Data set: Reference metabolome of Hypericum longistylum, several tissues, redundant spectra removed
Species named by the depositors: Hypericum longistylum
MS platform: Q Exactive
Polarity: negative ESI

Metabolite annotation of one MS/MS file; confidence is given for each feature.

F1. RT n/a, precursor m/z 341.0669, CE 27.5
341.067[100] [C18H13O7- (precursor)]
285.004[91]
229.014[35]
257.009[30]
258.016[8]
286.008[7]
230.020[6]
185.025[5]
59.014[5] [C2H3O2-]
71.014[4] [C3H3O2-]
89.025[4]
201.114[4]
141.035[3]
201.019[2]
259.022[2]
101.024[2]
Result: Composition C18H13O7-; not identified further. Class: Benzopyrans.

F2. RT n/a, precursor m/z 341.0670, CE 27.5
341.067[100] [C18H13O7- (precursor)]
189.020[52]
217.014[29]
177.020[22] [C9H5O4-]
109.030[17] [C6H5O2-]
190.027[14] [C10H6O4-•]
123.045[14] [C7H7O2-]
219.030[12] [C11H7O5-]
191.035[9] [C10H7O4-]
231.030[9] [C12H7O5-]
216.006[9]
151.040[6] [C8H7O3-]
59.014[6] [C2H3O2-]
203.035[6] [C11H7O4-]
147.045[5] [C9H7O2-]
89.025[5] [C3H5O3-]
71.014[4] [C3H3O2-]
133.029[4] [C8H5O2-]
218.020[3]
101.025[2] [C4H5O3-]
161.025[2] [C9H5O3-]
179.057[2]
187.041[2]
323.059[2]
95.050[2]
159.045[2]
119.035[2]
178.023[2]
80.917[1]
119.051[1]
150.032[1]
297.078[1]
232.036[1]
281.045[1]
113.025[1]
145.030[1]
Result: Composition C18H13O7-; not identified further. Class: Flavonoids.

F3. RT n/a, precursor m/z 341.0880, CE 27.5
173.046[100] [C7H9O5-]
93.035[26] [C6H5O-]
135.045[25]
179.035[23]
167.035[18] [C8H7O4-]
123.045[8] [C7H7O2-]
341.085[7] [C15H17O9- (precursor)]
71.014[6] [C3H3O2-]
59.014[6] [C2H3O2-]
174.049[5]
137.025[5] [C7H5O3-]
67.019[4] [C4H3O-]
89.025[4]
111.045[4] [C6H7O2-]
155.035[4] [C7H7O4-]
91.019[3]
Result: Level 3: related to the [M-H]- ion of 4-Feruloylquinic acid, COc1cc(C=CC(=O)OC2C(O)CC(O)(C(=O)O)CC2O)ccc1O, with -C2H2 (-26.0157 Da). Ion C15H17O9-, neutral C15H18O9. The scaffold is a hypothesis.

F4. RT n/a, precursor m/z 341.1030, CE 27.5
341.103[100] [C19H17O6- (precursor)]
269.045[55] [C15H9O5- (loss of C4H8O)]
255.030[49]
256.037[46] [C14H8O5-•]
241.050[14] [C14H9O4-]
271.061[7] [C15H11O5- (loss of C4H6O)]
227.035[7] [C13H7O4-]
270.049[6]
228.043[6] [C13H8O4-•]
283.025[5]
257.041[4]
59.014[2]
212.048[2]
309.076[1]
323.093[1]
89.024[1]
229.014[1]
242.054[1]
243.030[1]
267.030[1]
Result: Composition C19H17O6-; not identified further.

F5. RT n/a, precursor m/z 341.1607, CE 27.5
341.161[100] [C17H25O7- (precursor)]
235.098[40] [C13H15O4-]
193.087[16] [C11H13O3-]
125.061[10] [C7H9O2-]
211.098[9] [C11H15O4-]
238.084[7] [C12H14O5-•]
253.108[7] [C13H17O5- (loss of C4H8O2)]
285.134[6] [C14H21O6- (loss of C3H4O)]
73.030[6] [C3H5O2-]
207.103[6] [C12H15O3-]
59.014[6] [C2H3O2-]
71.050[5] [C4H7O-]
109.030[5] [C6H5O2-]
127.040[5] [C6H7O3-]
215.092[5] [C10H15O5-]
323.150[5] [C17H23O6- (loss of H2O)]
151.040[4] [C8H7O3-]
101.061[4] [C5H9O2-]
236.101[4]
99.045[4] [C5H7O2-]
99.082[3] [C6H11O-]
258.016[3]
71.014[3] [C3H3O2-]
89.025[3] [C3H5O3-]
152.048[3]
178.027[3]
182.022[3]
191.108[3] [C12H15O2-]
267.123[3] [C14H19O5- (loss of C3H6O2)]
305.138[2]
209.082[2] [C11H13O4-]
209.118[2] [C12H17O3-]
167.108[2] [C10H15O2-]
123.045[2] [C7H7O2-]
197.082[2] [C10H13O4-]
111.045[2] [C6H7O2-]
Result: Likely formula C17H26O7 ([M-H]-, ion C17H25O7-).

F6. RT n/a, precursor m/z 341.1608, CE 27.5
341.161[100] [C17H25O7- (precursor)]
235.098[41] [C13H15O4-]
193.087[14] [C11H13O3-]
125.061[11] [C7H9O2-]
211.098[9] [C11H15O4-]
238.085[9] [C12H14O5-•]
253.108[7] [C13H17O5- (loss of C4H8O2)]
59.014[7] [C2H3O2-]
71.050[6] [C4H7O-]
73.030[6] [C3H5O2-]
127.040[6] [C6H7O3-]
285.134[6] [C14H21O6- (loss of C3H4O)]
323.150[5] [C17H23O6- (loss of H2O)]
207.103[5] [C12H15O3-]
101.061[4] [C5H9O2-]
109.030[4] [C6H5O2-]
215.093[4] [C10H15O5-]
258.017[4]
99.045[4] [C5H7O2-]
99.082[3] [C6H11O-]
151.040[3] [C8H7O3-]
236.101[3]
89.025[3] [C3H5O3-]
305.139[3] [C17H21O5- (loss of 2 H2O)]
178.027[3]
209.118[3] [C12H17O3-]
152.048[3]
71.014[3] [C3H3O2-]
191.108[2] [C12H15O2-]
195.103[2] [C11H15O3-]
230.022[2]
153.019[2] [C7H5O4-]
267.124[2] [C14H19O5- (loss of C3H6O2)]
123.046[2] [C7H7O2-]
111.045[2] [C6H7O2-]
194.093[2]
Result: Likely formula C17H26O7 ([M-H]-, ion C17H25O7-).

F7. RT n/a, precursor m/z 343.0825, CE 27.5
343.082[100] [C18H15O7- (precursor)]
267.030[39]
325.072[13] [C18H13O6- (loss of H2O)]
285.041[12] [C15H9O6- (loss of C3H6O)]
257.046[7] [C14H9O5- (loss of C4H6O2)]
239.035[7]
211.040[5] [C13H7O3-]
307.061[4] [C18H11O5- (loss of 2 H2O)]
256.037[4] [C14H8O5-•]
266.022[4]
93.035[4] [C6H5O-]
282.017[4]
268.034[4]
297.077[3] [C17H13O5- (loss of CH2O2)]
229.050[2] [C13H9O4-]
242.022[2]
271.024[2]
195.045[2] [C13H7O2-]
243.030[2] [C13H7O5-]
163.004[2]
223.040[2]
238.027[2]
213.056[1]
326.076[1]
255.030[1]
286.045[1]
167.051[1]
135.009[1]
240.040[1]
228.042[1]
183.044[1]
254.022[1]
279.065[1]
283.022[1]
Result: Composition C18H15O7-; not identified further.

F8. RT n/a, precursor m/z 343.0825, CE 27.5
343.082[100] [C18H15O7- (precursor)]
242.022[35]
285.040[10] [C15H9O6- (loss of C3H6O)]
243.028[5]
267.030[5]
325.071[5] [C18H13O6- (loss of H2O)]
214.027[3]
283.025[2]
257.045[1] [C14H9O5- (loss of C4H6O2)]
307.061[1] [C18H11O5- (loss of 2 H2O)]
256.038[1]
255.029[1]
286.043[1]
186.032[1]
268.034[1]
Result: Composition C18H15O7-; not identified further. Class: Benzopyrans.

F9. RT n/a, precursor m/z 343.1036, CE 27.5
124.017[100] [C6H4O3-•]
139.040[74] [C7H7O3-]
125.020[4]
140.044[3]
123.009[2]
Result: Likely formula C15H20O9 ([M-H]-, ion C15H19O9-). Class: Organooxygen compounds.

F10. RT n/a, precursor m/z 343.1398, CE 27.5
59.014[100] [C2H3O2-]
89.025[5] [C3H5O3-]
71.014[4] [C3H3O2-]
124.017[3]
Result: Likely formula C16H24O8 ([M-H]-, ion C16H23O8-).

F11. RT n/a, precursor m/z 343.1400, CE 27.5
59.014[100] [C2H3O2-]
89.025[6] [C3H5O3-]
71.014[3]
124.017[3]
119.035[2]
139.040[2]
113.024[2]
Result: Likely formula C16H24O8 ([M-H]-, ion C16H23O8-).

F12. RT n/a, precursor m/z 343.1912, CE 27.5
343.192[100] [C21H27O4- (precursor)]
203.072[23] [C12H11O3-]
189.056[22] [C11H9O3-]
315.196[19] [C20H27O3- (loss of CO)]
274.121[18] [C16H18O4-•]
149.025[11] [C8H5O3-]
191.072[10] [C11H11O3-]
219.066[8] [C12H11O4-]
231.066[5] [C13H11O4-]
246.125[5] [C15H18O3-•]
231.103[5] [C14H15O3-]
177.056[4] [C10H9O3-]
204.078[4]
59.014[4] [C2H3O2-]
221.082[4] [C12H13O4-]
165.020[3] [C8H5O4-]
70.886[3]
137.024[3] [C7H5O3-]
136.017[3] [C7H4O3-•]
178.063[3] [C10H10O3-•]
316.200[3]
275.125[3]
220.074[3] [C12H12O4-•]
190.063[2]
161.061[2] [C10H9O2-]
192.078[2]
111.045[2] [C6H7O2-]
129.071[2] [C10H9-]
163.040[1] [C9H7O3-]
205.052[1] [C11H9O4-]
166.027[1]
108.022[1]
124.017[1]
141.071[1] [C11H9-]
184.035[1]
232.109[1]
Result: Likely formula C21H28O4 ([M-H]-, ion C21H27O4-).
Chance of each structure for C21H28O4 [M-H]-: CC(C)=CCCC(C)=CCC1=C(O)C(=O)C(=O)C(CC=C(C)C)=C1O (0.44); CC(C)=CCC(=O)C1=C(CC=C(C)C)C(O)=C(C(=O)CC(C)C)C1=O (0.06); Boviquinone 3, CC(C)=CCCC(C)=CCCC(C)=CCC1=C(O)C(=O)C=C(O)C1=O (0.03); other (0.47)

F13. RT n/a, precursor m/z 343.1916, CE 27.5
343.192[100] [C21H27O4- (precursor)]
221.082[7] [C12H13O4-]
299.202[7] [C20H27O2- (loss of CO2)]
208.074[6] [C11H12O4-•]
222.089[4] [C12H14O4-•]
111.045[3] [C6H7O2-]
123.082[3] [C8H11O-]
165.092[3] [C10H13O2-]
209.082[2] [C11H13O4-]
166.027[2] [C8H6O4-•]
273.149[2] [C17H21O3- (loss of C4H6O)]
151.041[1] [C8H7O3-]
325.181[1] [C21H25O3- (loss of H2O)]
180.043[1] [C9H8O4-•]
95.051[1] [C6H7O-]
300.205[1]
138.032[1] [C7H6O3-•]
207.066[1] [C11H11O4-]
299.128[1] [C18H19O4- (loss of C3H8)]
203.072[1] [C12H11O3-]
231.139[1] [C15H19O2-]
285.115[1]
139.040[1] [C7H7O3-]
165.019[1] [C8H5O4-]
205.088[1] [C12H13O3-]
229.160[1] [C16H21O-]
255.139[1] [C17H19O2- (loss of C4H8O2)]
300.136[1]
313.144[1] [C19H21O4- (loss of C2H6)]
Result: Likely formula C21H28O4 ([M-H]-, ion C21H27O4-).

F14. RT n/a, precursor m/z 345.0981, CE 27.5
345.098[100] [C18H17O7- (precursor)]
257.046[45] [C14H9O5- (loss of C4H8O2)]
269.045[27] [C15H9O5- (loss of C3H8O2)]
213.056[7] [C13H9O3-]
327.087[7] [C18H15O6- (loss of H2O)]
309.077[5] [C18H13O5- (loss of 2 H2O)]
258.049[3]
225.056[3] [C14H9O3-]
270.049[3]
256.037[2]
288.028[2]
255.030[1]
343.083[1]
291.066[1]
93.035[1]
198.033[1]
258.018[1]
Result: Composition C18H17O7-; not identified further. Class: Benzopyrans.

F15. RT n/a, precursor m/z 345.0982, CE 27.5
345.098[100] [C18H17O7- (precursor)]
272.032[16] [C14H8O6-•]
244.038[11] [C13H8O5-•]
243.030[9] [C13H7O5-]
257.045[4] [C14H9O5- (loss of C4H8O2)]
269.046[4] [C15H9O5- (loss of C3H8O2)]
327.088[4] [C18H15O6- (loss of H2O)]
242.022[2]
258.017[2]
271.024[2]
273.036[2]
309.078[2] [C18H13O5- (loss of 2 H2O)]
304.021[1]
245.041[1]
279.030[1]
230.022[1]
Result: Composition C18H17O7-; not identified further. Class: Benzopyrans.

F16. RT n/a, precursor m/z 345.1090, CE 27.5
345.109[100] [C17H17N2O6- (precursor)]
132.046[37] [C8H6NO-]
133.054[23] [C8H7NO-•]
165.043[23] [C8H7NO3-•]
257.129[20] [C15H17N2O2- (loss of C2O4)]
183.103[18]
301.119[16] [C16H17N2O4- (loss of CO2)]
283.109[9] [C16H15N2O3- (loss of CH2O3)]
215.119[7] [C13H15N2O-]
124.077[7] [C7H10NO-]
214.124[6] [C14H16NO-]
134.062[6] [C8H8NO-]
209.033[6] [C9H7NO5-•]
106.066[4] [C7H8N-]
177.043[4] [C9H7NO3-•]
186.092[4] [C12H12NO-]
229.098[4] [C13H13N2O2-]
213.067[4] [C12H9N2O2-]
241.098[3] [C14H13N2O2-]
95.038[2]
59.014[2] [C2H3O2-]
148.041[2] [C8H6NO2-]
104.051[2] [C7H6N-]
122.061[2] [C7H8NO-]
240.103[2] [C15H14NO2-]
258.132[2]
150.056[1] [C8H8NO2-]
302.122[1]
327.097[1]
112.041[1]
166.046[1]
178.050[1]
96.082[1]
184.076[1]
184.106[1]
185.084[1]
Result: Likely formula C17H18N2O6 ([M-H]-, ion C17H17N2O6-).

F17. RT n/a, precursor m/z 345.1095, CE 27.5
345.108[100] [C17H17N2O6- (precursor)]
132.046[50] [C8H6NO-]
257.129[40] [C15H17N2O2- (loss of C2O4)]
165.043[37] [C8H7NO3-•]
133.054[33] [C8H7NO-•]
301.119[31] [C16H17N2O4- (loss of CO2)]
283.108[11] [C16H15N2O3- (loss of CH2O3)]
215.119[10] [C13H15N2O-]
124.077[10] [C7H10NO-]
214.124[9] [C14H16NO-]
209.033[9] [C9H7NO5-•]
134.062[9] [C8H8NO-]
106.066[8] [C7H8N-]
59.014[7] [C2H3O2-]
186.092[7] [C12H12NO-]
177.043[5] [C9H7NO3-•]
213.067[5] [C12H9N2O2-]
229.098[5] [C13H13N2O2-]
241.098[4] [C14H13N2O2-]
71.014[4] [C3H3O2-]
95.038[4]
89.024[4] [C3H5O3-]
101.025[4] [C4H5O3-]
258.133[4]
302.123[3]
327.097[3]
330.110[3]
273.040[3] [C14H9O6- (loss of C3H8N2)]
178.050[3] [C9H8NO3-]
148.040[2] [C8H6NO2-]
122.061[2] [C7H8NO-]
104.050[2] [C7H6N-]
183.102[2]
240.102[2]
256.038[2]
184.076[2]
Result: Likely formula C17H18N2O6 ([M-H]-, ion C17H17N2O6-).

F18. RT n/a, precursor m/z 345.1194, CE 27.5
139.077[100] [C8H11O2-]
183.066[54] [C9H11O4-]
182.022[26] [C8H6O5-•]
183.030[25] [C8H7O5-]
59.014[23] [C2H3O2-]
71.014[8] [C3H3O2-]
191.056[8] [C7H11O6-]
120.997[7]
113.025[7] [C5H5O3-]
111.045[7] [C6H7O2-]
83.014[7] [C4H3O2-]
121.066[6] [C8H9O-]
140.080[5]
85.030[5] [C4H5O2-]
225.076[4] [C11H13O5-]
93.034[3]
101.024[3]
345.122[3] [C15H21O9- (precursor)]
89.025[3]
73.030[3]
75.009[3]
165.056[3]
163.077[3]
165.019[3]
183.103[3]
184.070[2]
137.025[2]
72.993[2]
123.045[2]
145.030[2]
153.092[2]
Result: Likely formula C15H22O9 ([M-H]-, ion C15H21O9-).
